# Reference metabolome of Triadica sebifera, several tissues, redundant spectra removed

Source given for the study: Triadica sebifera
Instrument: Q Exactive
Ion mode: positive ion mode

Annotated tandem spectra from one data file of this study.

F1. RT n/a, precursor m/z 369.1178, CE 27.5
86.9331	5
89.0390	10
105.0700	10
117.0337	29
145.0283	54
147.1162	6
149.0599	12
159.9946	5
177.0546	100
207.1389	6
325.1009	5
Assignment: 4-Feruloylquinic acid, C17H20O9, [M+H]+, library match (level 2). SMILES COc1cc(C=CC(=O)OC2C(O)CC(O)(C(=O)O)CC2O)ccc1O Ambiguous: 3-O-Feruloylquinic acid (COc1cc(C=CC(=O)OC2CC(O)(C(=O)O)CC(O)C2O)ccc1O) fits too.
Assigned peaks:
- m/z 177.0546 C10H9O3+
- m/z 149.0599 C9H9O2+
- m/z 145.0283 C9H5O2+
- m/z 117.0337 C8H5O+
- m/z 89.0390 C7H5+

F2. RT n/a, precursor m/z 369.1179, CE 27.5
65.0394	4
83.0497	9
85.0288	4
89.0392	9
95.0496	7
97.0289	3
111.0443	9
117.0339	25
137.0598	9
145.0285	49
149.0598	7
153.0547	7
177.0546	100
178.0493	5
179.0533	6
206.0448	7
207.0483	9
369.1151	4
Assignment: Tentative: 4-Feruloylquinic acid (C17H20O9, [M+H]+), COc1cc(C=CC(=O)OC2C(O)CC(O)(C(=O)O)CC2O)ccc1O, or a close isomer. The isomer 3-O-Feruloylquinic acid (COc1cc(C=CC(=O)OC2CC(O)(C(=O)O)CC(O)C2O)ccc1O) fits about as well.
Assigned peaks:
- m/z 369.1151 C17H21O9+ (precursor)
- m/z 177.0546 C10H9O3+
- m/z 149.0598 C9H9O2+
- m/z 145.0285 C9H5O2+
- m/z 117.0339 C8H5O+
- m/z 89.0392 C7H5+

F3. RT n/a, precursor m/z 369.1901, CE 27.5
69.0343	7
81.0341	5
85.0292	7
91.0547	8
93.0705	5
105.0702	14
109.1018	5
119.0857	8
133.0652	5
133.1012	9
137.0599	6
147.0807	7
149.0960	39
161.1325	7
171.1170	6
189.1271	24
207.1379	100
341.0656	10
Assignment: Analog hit: 3,5,5-Trimethyl-4-[3-(beta-D-glucopyranosyloxy)butyl]-2-cyclohexene-1-one | CC1=CC(=O)CC(C)(C)C1CCC(C)OC1OC(CO)C(O)C(O)C1O | [M+H]+ | delta -4.0313 | -H4. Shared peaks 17, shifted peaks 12. Ion C19H29O7+, neutral C19H28O7. Treat the relationship as a lead only.
Assigned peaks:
- m/z 207.1379 C13H19O2+
- m/z 189.1271 C13H17O+
- m/z 171.1170 C13H15+
- m/z 161.1325 C12H17+
- m/z 149.0960 C10H13O+
- m/z 147.0807 C10H11O+
- m/z 133.1012 C10H13+
- m/z 133.0652 C9H9O+
- m/z 119.0857 C9H11+
- m/z 109.1018 C8H13+
- m/z 105.0702 C8H9+
- m/z 93.0705 C7H9+
- m/z 91.0547 C7H7+
- m/z 85.0292 C4H5O2+
- m/z 81.0341 C5H5O+
- m/z 69.0343 C4H5O+

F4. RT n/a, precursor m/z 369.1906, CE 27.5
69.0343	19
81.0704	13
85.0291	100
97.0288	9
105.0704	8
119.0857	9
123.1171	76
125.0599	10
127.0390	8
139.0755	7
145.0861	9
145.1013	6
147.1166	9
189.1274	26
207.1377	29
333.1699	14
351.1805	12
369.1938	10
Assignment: Ion formula C19H29O7+; adduct and structure open. (p = 0.99).
Assigned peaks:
- m/z 369.1938 C19H29O7+ (precursor)
- m/z 351.1805 C19H27O6+ (H2O lost)
- m/z 333.1699 C19H25O5+ (2 H2O lost)
- m/z 207.1377 C13H19O2+
- m/z 189.1274 C13H17O+
- m/z 147.1166 C11H15+
- m/z 145.1013 C11H13+
- m/z 145.0861 C7H13O3+
- m/z 139.0755 C8H11O2+
- m/z 127.0390 C6H7O3+
- m/z 125.0599 C7H9O2+
- m/z 123.1171 C9H15+
- m/z 119.0857 C9H11+
- m/z 105.0704 C8H9+
- m/z 97.0288 C5H5O2+
- m/z 85.0291 C4H5O2+
- m/z 81.0704 C6H9+
- m/z 69.0343 C4H5O+

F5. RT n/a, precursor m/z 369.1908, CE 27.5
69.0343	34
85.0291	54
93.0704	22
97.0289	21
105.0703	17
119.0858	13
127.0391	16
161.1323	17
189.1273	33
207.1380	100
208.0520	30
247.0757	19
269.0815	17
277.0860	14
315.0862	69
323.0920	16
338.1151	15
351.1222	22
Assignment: Ion formula C19H29O7+; adduct and structure open. (p = 0.91).
Assigned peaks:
- m/z 207.1380 C13H19O2+
- m/z 189.1273 C13H17O+
- m/z 161.1323 C12H17+
- m/z 127.0391 C6H7O3+
- m/z 119.0858 C9H11+
- m/z 105.0703 C8H9+
- m/z 97.0289 C5H5O2+
- m/z 93.0704 C7H9+
- m/z 85.0291 C4H5O2+
- m/z 69.0343 C4H5O+

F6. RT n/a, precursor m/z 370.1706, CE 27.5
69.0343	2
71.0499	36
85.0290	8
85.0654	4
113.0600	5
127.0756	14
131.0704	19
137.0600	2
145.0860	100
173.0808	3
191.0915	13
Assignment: Ion C14H28NO10+, likely [M+NH4]+ of C14H24O10; structure open. Class: Fatty Acyls. (p = 0.99).
Assigned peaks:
- m/z 191.0915 C8H15O5+
- m/z 145.0860 C7H13O3+
- m/z 131.0704 C6H11O3+
- m/z 127.0756 C7H11O2+
- m/z 113.0600 C6H9O2+
- m/z 85.0654 C5H9O+
- m/z 85.0290 C4H5O2+
- m/z 71.0499 C4H7O+

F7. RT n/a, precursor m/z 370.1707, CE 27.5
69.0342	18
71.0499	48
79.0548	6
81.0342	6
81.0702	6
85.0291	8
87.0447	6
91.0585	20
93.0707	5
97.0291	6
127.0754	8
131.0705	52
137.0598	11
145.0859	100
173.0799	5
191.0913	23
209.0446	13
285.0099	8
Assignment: Ion C14H28NO10+, likely [M+NH4]+ of C14H24O10; structure open. Class: Fatty Acyls. (p = 0.95).
Assigned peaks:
- m/z 191.0913 C8H15O5+
- m/z 145.0859 C7H13O3+
- m/z 137.0598 C8H9O2+
- m/z 131.0705 C6H11O3+
- m/z 127.0754 C7H11O2+
- m/z 97.0291 C5H5O2+
- m/z 93.0707 C7H9+
- m/z 87.0447 C4H7O2+
- m/z 85.0291 C4H5O2+
- m/z 81.0702 C6H9+
- m/z 81.0342 C5H5O+
- m/z 79.0548 C6H7+
- m/z 71.0499 C4H7O+
- m/z 69.0342 C4H5O+

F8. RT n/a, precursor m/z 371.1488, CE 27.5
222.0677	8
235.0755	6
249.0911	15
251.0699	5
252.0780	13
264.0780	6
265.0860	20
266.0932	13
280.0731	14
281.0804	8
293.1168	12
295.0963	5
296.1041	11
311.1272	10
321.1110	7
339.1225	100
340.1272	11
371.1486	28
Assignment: Ion formula C21H23O6+; adduct and structure open. (p = 0.94).
Assigned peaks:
- m/z 371.1486 C21H23O6+ (precursor)
- m/z 339.1225 C20H19O5+ (CH4O lost)
- m/z 311.1272 C19H19O4+ (C2H4O2 lost)
- m/z 296.1041 C18H16O4+•
- m/z 295.0963 C18H15O4+ (C3H8O2 lost)
- m/z 293.1168 C19H17O3+ (C2H6O3 lost)
- m/z 281.0804 C17H13O4+ (C4H10O2 lost)
- m/z 280.0731 C17H12O4+•
- m/z 266.0932 C17H14O3+•
- m/z 265.0860 C17H13O3+
- m/z 252.0780 C16H12O3+•
- m/z 251.0699 C16H11O3+
- m/z 249.0911 C17H13O2+
- m/z 235.0755 C16H11O2+

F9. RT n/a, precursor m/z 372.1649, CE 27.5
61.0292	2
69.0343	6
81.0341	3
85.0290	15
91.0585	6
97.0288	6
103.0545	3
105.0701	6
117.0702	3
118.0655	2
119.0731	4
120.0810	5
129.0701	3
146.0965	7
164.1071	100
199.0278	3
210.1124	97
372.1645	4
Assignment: Ion C17H26NO8+, likely [M+H]+ of C17H25NO8; structure open. (p = 0.99).
Chance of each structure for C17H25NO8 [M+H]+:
- 21% O=C(O)C(Cc1ccccc1)NCCOC1OC(CO)C(O)C(O)C1O (in silico)
- 79% something else
Assigned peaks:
- m/z 372.1645 C17H26NO8+ (precursor)
- m/z 210.1124 C11H16NO3+
- m/z 164.1071 C10H14NO+
- m/z 146.0965 C10H12N+
- m/z 120.0810 C8H10N+
- m/z 105.0701 C8H9+
- m/z 97.0288 C5H5O2+
- m/z 85.0290 C4H5O2+
- m/z 69.0343 C4H5O+

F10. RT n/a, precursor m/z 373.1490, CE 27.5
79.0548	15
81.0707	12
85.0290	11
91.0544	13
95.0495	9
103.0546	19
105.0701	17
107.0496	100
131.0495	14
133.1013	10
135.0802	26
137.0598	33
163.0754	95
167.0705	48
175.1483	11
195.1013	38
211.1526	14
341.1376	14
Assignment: Ion C17H25O9+, likely [M+H]+ of C17H24O9; structure open. (p = 0.72).
Assigned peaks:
- m/z 195.1013 C11H15O3+
- m/z 175.1483 C13H19+
- m/z 167.0705 C9H11O3+
- m/z 163.0754 C10H11O2+
- m/z 137.0598 C8H9O2+
- m/z 135.0802 C9H11O+
- m/z 133.1013 C10H13+
- m/z 131.0495 C9H7O+
- m/z 107.0496 C7H7O+
- m/z 105.0701 C8H9+
- m/z 103.0546 C8H7+
- m/z 95.0495 C6H7O+
- m/z 91.0544 C7H7+
- m/z 85.0290 C4H5O2+
- m/z 81.0707 C6H9+
- m/z 79.0548 C6H7+

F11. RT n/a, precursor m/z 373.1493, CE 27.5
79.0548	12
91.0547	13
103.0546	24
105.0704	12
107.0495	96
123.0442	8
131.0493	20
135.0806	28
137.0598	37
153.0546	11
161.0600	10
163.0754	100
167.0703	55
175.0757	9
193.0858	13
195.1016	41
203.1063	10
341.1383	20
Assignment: Ion C17H25O9+, likely [M+H]+ of C17H24O9; structure open. (p = 0.73).
Assigned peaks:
- m/z 203.1063 C13H15O2+
- m/z 195.1016 C11H15O3+
- m/z 193.0858 C11H13O3+
- m/z 175.0757 C11H11O2+
- m/z 167.0703 C9H11O3+
- m/z 163.0754 C10H11O2+
- m/z 161.0600 C10H9O2+
- m/z 153.0546 C8H9O3+
- m/z 137.0598 C8H9O2+
- m/z 135.0806 C9H11O+
- m/z 131.0493 C9H7O+
- m/z 123.0442 C7H7O2+
- m/z 107.0495 C7H7O+
- m/z 105.0704 C8H9+
- m/z 103.0546 C8H7+
- m/z 91.0547 C7H7+
- m/z 79.0548 C6H7+

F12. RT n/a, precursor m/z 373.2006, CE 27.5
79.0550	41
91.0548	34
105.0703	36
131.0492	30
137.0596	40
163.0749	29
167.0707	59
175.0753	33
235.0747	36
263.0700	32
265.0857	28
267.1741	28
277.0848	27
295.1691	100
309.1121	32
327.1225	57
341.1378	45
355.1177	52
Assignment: Ion formula C22H29O5+; adduct and structure open. (p = 0.99).
Assigned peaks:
- m/z 295.1691 C20H23O2+ (C2H6O3 lost)
- m/z 267.1741 C19H23O+
- m/z 175.0753 C11H11O2+
- m/z 167.0707 C9H11O3+
- m/z 163.0749 C10H11O2+
- m/z 137.0596 C8H9O2+
- m/z 131.0492 C9H7O+
- m/z 105.0703 C8H9+
- m/z 91.0548 C7H7+
- m/z 79.0550 C6H7+
